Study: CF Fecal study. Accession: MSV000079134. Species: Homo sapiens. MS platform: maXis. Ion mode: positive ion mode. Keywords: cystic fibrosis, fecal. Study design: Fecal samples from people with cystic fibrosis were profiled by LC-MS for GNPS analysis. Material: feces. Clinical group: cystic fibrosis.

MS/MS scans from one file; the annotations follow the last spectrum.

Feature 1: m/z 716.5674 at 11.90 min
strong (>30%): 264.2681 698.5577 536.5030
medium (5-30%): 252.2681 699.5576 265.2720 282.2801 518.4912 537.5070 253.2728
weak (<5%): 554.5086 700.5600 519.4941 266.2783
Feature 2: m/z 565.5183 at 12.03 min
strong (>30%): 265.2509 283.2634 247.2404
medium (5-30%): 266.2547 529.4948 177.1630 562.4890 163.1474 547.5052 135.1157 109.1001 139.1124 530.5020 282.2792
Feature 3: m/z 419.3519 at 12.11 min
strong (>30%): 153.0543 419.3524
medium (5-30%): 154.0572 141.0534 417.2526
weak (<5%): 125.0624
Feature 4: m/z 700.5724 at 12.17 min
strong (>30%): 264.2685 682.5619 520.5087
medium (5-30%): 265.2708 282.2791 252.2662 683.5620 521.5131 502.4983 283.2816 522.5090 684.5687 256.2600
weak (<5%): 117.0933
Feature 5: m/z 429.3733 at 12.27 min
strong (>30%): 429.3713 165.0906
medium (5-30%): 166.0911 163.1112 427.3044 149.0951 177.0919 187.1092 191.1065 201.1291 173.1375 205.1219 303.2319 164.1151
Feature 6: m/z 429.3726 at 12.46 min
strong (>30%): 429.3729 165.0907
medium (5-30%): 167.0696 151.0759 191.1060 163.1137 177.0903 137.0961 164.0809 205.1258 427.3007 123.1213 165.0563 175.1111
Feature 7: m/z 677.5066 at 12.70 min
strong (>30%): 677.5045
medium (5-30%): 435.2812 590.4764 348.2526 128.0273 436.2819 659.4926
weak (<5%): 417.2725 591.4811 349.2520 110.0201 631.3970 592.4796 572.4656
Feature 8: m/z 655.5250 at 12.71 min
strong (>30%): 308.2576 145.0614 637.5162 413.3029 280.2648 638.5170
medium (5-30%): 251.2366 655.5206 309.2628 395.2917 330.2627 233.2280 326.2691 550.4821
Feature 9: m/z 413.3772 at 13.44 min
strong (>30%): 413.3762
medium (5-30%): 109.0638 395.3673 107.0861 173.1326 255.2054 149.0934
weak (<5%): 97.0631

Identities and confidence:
1 (716.5674): Level 3: C40H77NO9 | [M+H]+ | HexCer 34:1;O3 or isomer. Sum composition; the individual chains are not resolved.
Peak assignments: 252.2681: C17H34N+; 264.2681: C18H34N+; 282.2801: C18H36NO+; 518.4912: C34H64NO2+ loss of C6H14O7; 536.5030: C34H66NO3+ loss of C6H12O6; 698.5577: C40H76NO8+ loss of H2O
2 (565.5183): Ion formula C36H69O4+; adduct and structure open.
Peak assignments: 109.1001: C8H13+; 135.1157: C10H15+; 139.1124: C9H15O+; 163.1474: C12H19+; 177.1630: C13H21+; 247.2404: C18H31+; 265.2509: C18H33O+; 283.2634: C18H35O2+; 529.4948: C36H65O2+ loss of 2 H2O; 530.5020: C36H66O2+•; 547.5052: C36H67O3+ loss of H2O
3 (419.3519): Ion C27H47O3+, likely [M+H]+ of C27H46O3; structure open.
Structure candidates for C27H46O3 [M+H]+, most likely first: CCCCCCCCCCCCCCCCCCCCC1=CC(=O)C=C(OC)C1=O (in silico) (0.08); COc1c(O)cc(O)cc1CCC(C)CCCC(C)CCCC(C)CCC=C(C)C (0.04); other (0.88)
Peak assignments: 141.0534: C7H9O3+; 153.0543: C8H9O3+; 419.3524: precursor
4 (700.5724): Fragments are those of a hexosylceramide. Mass fits HexCer 18:1;O2/16:0, C40H77NO8, as [M+H]+.
Peak assignments: 264.2685: C18H34N+; 282.2791: C18H36NO+; 502.4983: C34H64NO+ loss of C6H14O7; 520.5087: C34H66NO2+ loss of C6H12O6; 682.5619: C40H76NO7+ loss of H2O
5 (429.3733): Ion formula C29H49O2+; adduct and structure open.
Peak assignments: 149.0951: C10H13O+; 163.1112: C11H15O+; 165.0906: C10H13O2+; 191.1065: C12H15O2+; 205.1219: C13H17O2+; 303.2319: C20H31O2+ loss of C9H18; 429.3713: precursor
6 (429.3726): Ion formula C29H49O2+; adduct and structure open.
Peak assignments: 137.0961: C9H13O+; 151.0759: C9H11O2+; 165.0907: C10H13O2+; 175.1111: C12H15O+; 177.0903: C11H13O2+; 191.1060: C12H15O2+; 429.3729: precursor
7 (677.5066): Ion C37H70N2NaO7+, likely [M+Na]+ of C37H70N2O7; structure open. Likely class: Carboxylic acids and derivatives.
Structure candidates for C37H70N2O7 [M+Na]+, most likely first: CC(C)CCCCCCCCCCCC(=O)OC(CCCCCCCCCCCC(C)C)CC(=O)NCC(=O)NC(CO)C(=O)O (0.48); NAGlySer 15:0/17:0, CCCCCCCCCCCCCCC(=O)OC(CCCCCCCC)CCCCCCCC(=O)NCC(=O)NC(CO)C(=O)O (0.07); CCCC(C)CCCCCCCCCC(CC(=O)NCC(=O)NC(CO)C(=O)O)OC(=O)CCCCCCCCCCCC(C)C (0.05); other (0.40)
Peak assignments: 110.0201: C3H5NNaO2+; 348.2526: C21H34NO3+; 349.2520: C25H33O+; 417.2725: C22H38N2NaO4+; 435.2812: C22H40N2NaO5+; 659.4926: C37H68N2NaO6+ loss of H2O; 677.5045: precursor
8 (655.5250): Ion C37H71N2O7+, likely [M+H]+ of C37H70N2O7; structure open.
Structure candidates for C37H70N2O7 [M+H]+, most likely first: CC(C)CCCCCCCCCCCC(=O)OC(CCCCCCCCCCCC(C)C)CC(=O)NCC(=O)NC(CO)C(=O)O (0.49); NAGlySer 15:0/17:0, CCCCCCCCCCCCCCC(=O)OC(CCCCCCCC)CCCCCCCC(=O)NCC(=O)NC(CO)C(=O)O (0.05); other (0.46)
Peak assignments: 145.0614: C5H9N2O3+; 251.2366: C17H31O+; 308.2576: C19H34NO2+; 326.2691: C19H36NO3+; 330.2627: C18H36NO4+; 395.2917: C22H39N2O4+; 550.4821: C34H64NO4+ loss of C3H7NO3; 637.5162: C37H69N2O6+ loss of H2O; 655.5206: precursor
9 (413.3772): Ion formula C29H49O+; adduct and structure open. Likely class: Steroids and steroid derivatives.
Peak assignments: 107.0861: C8H11+; 109.0638: C7H9O+; 173.1326: C13H17+; 395.3673: C29H47+ loss of H2O; 413.3762: precursor
